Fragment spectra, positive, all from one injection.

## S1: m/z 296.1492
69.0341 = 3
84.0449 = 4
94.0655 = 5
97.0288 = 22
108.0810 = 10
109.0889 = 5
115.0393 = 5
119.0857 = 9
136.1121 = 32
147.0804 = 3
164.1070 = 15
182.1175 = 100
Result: Composition C15H22NO5+; not identified further. Elutes at 2.5 min.
Fragment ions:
- 94.0655 C6H8N+
- 97.0288 C5H5O2+
- 108.0810 C7H10N+
- 115.0393 C5H7O3+
- 119.0857 C9H11+
- 136.1121 C9H14N+
- 164.1070 C10H14NO+
- 182.1175 C10H16NO2+

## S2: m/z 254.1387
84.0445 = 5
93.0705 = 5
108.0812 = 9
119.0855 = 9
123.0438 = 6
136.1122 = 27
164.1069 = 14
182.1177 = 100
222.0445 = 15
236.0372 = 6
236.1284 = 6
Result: Composition C13H20NO4+; not identified further. Elutes at 2.6 min.
Fragment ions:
- 84.0445 C4H6NO+
- 93.0705 C7H9+
- 108.0812 C7H10N+
- 119.0855 C9H11+
- 123.0438 C7H7O2+
- 136.1122 C9H14N+
- 164.1069 C10H14NO+ (C3H6O3 lost)
- 182.1177 C10H16NO2+ (C3H4O2 lost)
- 236.1284 C13H18NO3+ (H2O lost)

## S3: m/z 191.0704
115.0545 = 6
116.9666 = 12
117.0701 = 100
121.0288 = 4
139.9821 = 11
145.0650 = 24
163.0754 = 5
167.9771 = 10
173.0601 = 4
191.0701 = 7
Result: Composition C11H11O3+; not identified further. Elutes at 2.4 min.
Fragment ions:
- 115.0545 C9H7+ (C2H4O3 lost)
- 117.0701 C9H9+ (C2H2O3 lost)
- 121.0288 C7H5O2+ (C4H6O lost)
- 145.0650 C10H9O+ (CH2O2 lost)
- 163.0754 C10H11O2+ (CO lost)
- 173.0601 C11H9O2+ (H2O lost)
- 191.0701 C11H11O3+ precursor

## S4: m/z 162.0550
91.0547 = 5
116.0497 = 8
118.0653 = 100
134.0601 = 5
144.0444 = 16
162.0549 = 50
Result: Level 2: Indole-3-carboxylic acid | C9H7NO2 | [M+H]+ | O=C(O)c1c[nH]c2ccccc12. Elutes at 2.5 min.
Fragment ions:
- 91.0547 C7H7+ (C2HNO2 lost)
- 116.0497 C8H6N+ (CH2O2 lost)
- 118.0653 C8H8N+ (CO2 lost)
- 134.0601 C8H8NO+ (CO lost)
- 144.0444 C9H6NO+ (H2O lost)
- 162.0549 C9H8NO2+ precursor

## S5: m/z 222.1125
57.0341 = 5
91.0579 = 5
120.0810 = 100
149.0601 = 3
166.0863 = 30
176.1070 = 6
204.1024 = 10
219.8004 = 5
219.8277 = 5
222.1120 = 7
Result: Likely formula C12H15NO3 ([M+H]+, ion C12H16NO3+). Class: Carboxylic acids and derivatives. Elutes at 2.6 min.
Fragment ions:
- 57.0341 C3H5O+
- 120.0810 C8H10N+
- 166.0863 C9H12NO2+ (C3H4O lost)
- 176.1070 C11H14NO+ (CH2O2 lost)
- 204.1024 C12H14NO2+ (H2O lost)
- 222.1120 C12H16NO3+ precursor
Possible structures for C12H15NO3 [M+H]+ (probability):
- 3-phenyl-2-(propanoylamino)propanoic acid, CCC(=O)NC(Cc1ccccc1)C(=O)O 19%
- not listed 81%

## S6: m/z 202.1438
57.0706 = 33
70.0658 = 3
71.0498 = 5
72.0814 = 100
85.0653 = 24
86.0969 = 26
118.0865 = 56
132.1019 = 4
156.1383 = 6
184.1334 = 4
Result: Likely formula C10H19NO3 ([M+H]+, ion C10H20NO3+). Class: Carboxylic acids and derivatives. Elutes at 2.6 min.
Fragment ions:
- 57.0706 C4H9+
- 71.0498 C4H7O+
- 72.0814 C4H10N+
- 85.0653 C5H9O+
- 86.0969 C5H12N+
- 118.0865 C5H12NO2+ (C5H8O lost)
- 132.1019 C6H14NO2+ (C4H6O lost)
- 156.1383 C9H18NO+ (CH2O2 lost)
Possible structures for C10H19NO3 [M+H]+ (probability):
- 3-methyl-2-(2-methylbutanoylamino)butanoic acid, CCC(C)C(=O)NC(C(=O)O)C(C)C (in silico) 7%
- CC(C)CC(=O)NC(C(=O)O)C(C)C 4%
- not listed 89%

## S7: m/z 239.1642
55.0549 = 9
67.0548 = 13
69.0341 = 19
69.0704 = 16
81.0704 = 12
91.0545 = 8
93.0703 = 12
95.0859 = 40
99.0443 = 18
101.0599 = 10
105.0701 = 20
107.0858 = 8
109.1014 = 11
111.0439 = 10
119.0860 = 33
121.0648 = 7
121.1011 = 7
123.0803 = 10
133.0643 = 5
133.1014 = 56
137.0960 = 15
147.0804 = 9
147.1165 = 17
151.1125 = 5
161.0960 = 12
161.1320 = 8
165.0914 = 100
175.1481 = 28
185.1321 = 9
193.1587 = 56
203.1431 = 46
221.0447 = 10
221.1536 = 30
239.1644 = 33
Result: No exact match. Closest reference: 5-hydroxyculmorin, CC1(C)C(O)CCC2(C)C3C(O)CC2(C)C(O)C31 ([M+H-H2O]+ 237.1849), shifted by +1.9793 (+O -CH2). Ion formula C14H23O3+. The formula is firmer than the structure. Elutes at 2.6 min.
Fragment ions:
- 67.0548 C5H7+
- 69.0341 C4H5O+
- 69.0704 C5H9+
- 81.0704 C6H9+
- 91.0545 C7H7+
- 93.0703 C7H9+
- 95.0859 C7H11+
- 99.0443 C5H7O2+
- 101.0599 C5H9O2+
- 105.0701 C8H9+
- 107.0858 C8H11+
- 109.1014 C8H13+
- 111.0439 C6H7O2+
- 119.0860 C9H11+
- 121.0648 C8H9O+
- 121.1011 C9H13+
- 123.0803 C8H11O+
- 133.1014 C10H13+
- 137.0960 C9H13O+
- 147.1165 C11H15+ (C3H8O3 lost)
- 151.1125 C10H15O+ (C4H8O2 lost)
- 161.0960 C11H13O+ (C3H10O2 lost)
- 161.1320 C12H17+ (C2H6O3 lost)
- 165.0914 C10H13O2+ (C4H10O lost)
- 175.1481 C13H19+ (CH2O2 + H2O lost)
- 193.1587 C13H21O+ (CH2O2 lost)
- 203.1431 C14H19O+ (2 H2O lost)
- 221.1536 C14H21O2+ (H2O lost)
- 239.1644 C14H23O3+ precursor

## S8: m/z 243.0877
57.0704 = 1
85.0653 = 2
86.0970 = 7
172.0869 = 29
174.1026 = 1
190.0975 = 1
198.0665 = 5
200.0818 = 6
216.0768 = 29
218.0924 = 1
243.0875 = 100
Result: Putatively lumichrome (C12H10N4O2, [M+H]+): Cc1cc2nc3[nH]c(=O)[nH]c(=O)c3nc2cc1C. Elutes at 2.7 min.
Fragment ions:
- 172.0869 C10H10N3+ (C2HNO2 lost)
- 198.0665 C11H8N3O+ (CH3NO lost)
- 200.0818 C11H10N3O+ (HNCO lost)
- 216.0768 C11H10N3O2+ (HCN lost)
- 243.0875 C12H11N4O2+ precursor

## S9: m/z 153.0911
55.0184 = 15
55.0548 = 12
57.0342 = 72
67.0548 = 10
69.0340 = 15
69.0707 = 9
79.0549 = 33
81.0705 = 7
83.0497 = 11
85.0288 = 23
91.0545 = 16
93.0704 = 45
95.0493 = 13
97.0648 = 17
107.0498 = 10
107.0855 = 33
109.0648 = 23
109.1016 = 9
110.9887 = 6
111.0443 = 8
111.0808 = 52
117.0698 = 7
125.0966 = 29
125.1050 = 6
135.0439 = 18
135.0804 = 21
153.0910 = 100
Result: Composition C9H13O2+; not identified further. Elutes at 2.5 min.
Fragment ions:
- 55.0184 C3H3O+ (C6H10O lost)
- 55.0548 C4H7+ (C5H6O2 lost)
- 57.0342 C3H5O+ (C6H8O lost)
- 67.0548 C5H7+ (C4H6O2 lost)
- 69.0340 C4H5O+ (C5H8O lost)
- 69.0707 C5H9+ (C4H4O2 lost)
- 79.0549 C6H7+ (C3H6O2 lost)
- 81.0705 C6H9+ (C3H4O2 lost)
- 83.0497 C5H7O+ (C4H6O lost)
- 85.0288 C4H5O2+ (C5H8 lost)
- 91.0545 C7H7+ (C2H6O2 lost)
- 93.0704 C7H9+ (C2H4O2 lost)
- 95.0493 C6H7O+ (C3H6O lost)
- 97.0648 C6H9O+ (C3H4O lost)
- 107.0498 C7H7O+ (C2H6O lost)
- 107.0855 C8H11+ (CH2O2 lost)
- 109.0648 C7H9O+ (C2H4O lost)
- 109.1016 C8H13+ (CO2 lost)
- 111.0443 C6H7O2+ (C3H6 lost)
- 111.0808 C7H11O+ (C2H2O lost)
- 117.0698 C9H9+ (2 H2O lost)
- 125.0966 C8H13O+ (CO lost)
- 135.0804 C9H11O+ (H2O lost)
- 153.0910 C9H13O2+ precursor

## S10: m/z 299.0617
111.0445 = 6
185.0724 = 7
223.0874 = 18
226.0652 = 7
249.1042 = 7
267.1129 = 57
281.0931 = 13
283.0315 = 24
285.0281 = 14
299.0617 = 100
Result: No annotation. Elutes at 2.4 min.

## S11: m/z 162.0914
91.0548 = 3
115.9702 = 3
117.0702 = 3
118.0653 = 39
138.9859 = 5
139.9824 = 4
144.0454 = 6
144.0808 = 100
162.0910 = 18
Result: Likely formula C10H11NO ([M+H]+, ion C10H12NO+). Class: Indoles and derivatives. Elutes at 2.6 min.
Fragment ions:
- 118.0653 C8H8N+ (C2H4O lost)
- 144.0808 C10H10N+ (H2O lost)
- 162.0910 C10H12NO+ precursor

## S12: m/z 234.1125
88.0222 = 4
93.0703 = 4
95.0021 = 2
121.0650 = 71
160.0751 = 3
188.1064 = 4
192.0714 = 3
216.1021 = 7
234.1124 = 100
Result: Composition C13H16NO3+; not identified further. Elutes at 2.6 min.
Fragment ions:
- 93.0703 C7H9+
- 121.0650 C8H9O+
- 188.1064 C12H14NO+ (CH2O2 lost)
- 216.1021 C13H14NO2+ (H2O lost)
- 234.1124 C13H16NO3+ precursor

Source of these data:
Organisms in the study include: Botrytis cinerea, Bacillus subtilis
MS platform: Q Exactive HF
Preparation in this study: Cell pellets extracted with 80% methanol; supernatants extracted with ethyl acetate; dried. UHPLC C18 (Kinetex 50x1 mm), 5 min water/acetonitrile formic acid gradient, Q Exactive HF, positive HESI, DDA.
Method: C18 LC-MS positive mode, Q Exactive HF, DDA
Title: Botrytis-Bacillus - Interaction
